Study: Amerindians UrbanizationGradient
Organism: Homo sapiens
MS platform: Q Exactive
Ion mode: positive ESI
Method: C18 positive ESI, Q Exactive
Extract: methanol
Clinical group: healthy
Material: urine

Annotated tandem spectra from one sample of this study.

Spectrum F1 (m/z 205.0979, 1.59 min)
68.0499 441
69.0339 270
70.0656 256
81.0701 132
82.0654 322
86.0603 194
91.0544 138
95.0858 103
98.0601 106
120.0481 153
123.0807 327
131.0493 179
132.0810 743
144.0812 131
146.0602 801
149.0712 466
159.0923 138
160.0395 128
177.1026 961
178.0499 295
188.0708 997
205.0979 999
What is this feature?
The ion is C11H13N2O2+.
Annotated peaks: 205.0979 C11H13N2O2+ precursor; 188.0708 C11H10NO2+ loss of NH3; 177.1026 C10H13N2O+ loss of CO; 160.0395 C9H6NO2+ loss of C2H7N; 159.0923 C10H11N2+ loss of CH2O2; 149.0712 C8H9N2O+ loss of C3H4O; 146.0602 C9H8NO+ loss of C2H5NO; 144.0812 C10H10N+ loss of CH3NO2; 132.0810 C9H10N+ loss of C2H3NO2; 131.0493 C9H7O+ loss of C2H6N2O; 123.0807 C8H11O+ loss of C3H2N2O; 98.0601 C5H8NO+; 95.0858 C7H11+; 91.0544 C7H7+; 86.0603 C4H8NO+; 82.0654 C5H8N+; 81.0701 C6H9+; 70.0656 C4H8N+; 69.0339 C4H5O+; 68.0499 C4H6N+

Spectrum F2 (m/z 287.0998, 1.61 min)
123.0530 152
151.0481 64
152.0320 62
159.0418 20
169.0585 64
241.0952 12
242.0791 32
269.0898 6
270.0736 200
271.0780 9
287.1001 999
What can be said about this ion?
Neutral formula C13H16N2O4 ([M+Na]+); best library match Phenylacetylglutamine, SMILES NC(=O)CCC(NC(=O)Cc1ccccc1)C(=O)O.
Annotated peaks: 287.1001 C13H16N2NaO4+ precursor; 270.0736 C13H13NNaO4+ loss of NH3; 169.0585 C5H10N2NaO3+; 152.0320 C5H7NNaO3+; 151.0481 C5H8N2NaO2+; 123.0530 C4H8N2NaO+

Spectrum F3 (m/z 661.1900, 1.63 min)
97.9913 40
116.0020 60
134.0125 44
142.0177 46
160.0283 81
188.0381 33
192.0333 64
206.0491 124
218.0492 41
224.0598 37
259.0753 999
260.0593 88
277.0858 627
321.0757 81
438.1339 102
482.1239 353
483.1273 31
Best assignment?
No annotation.
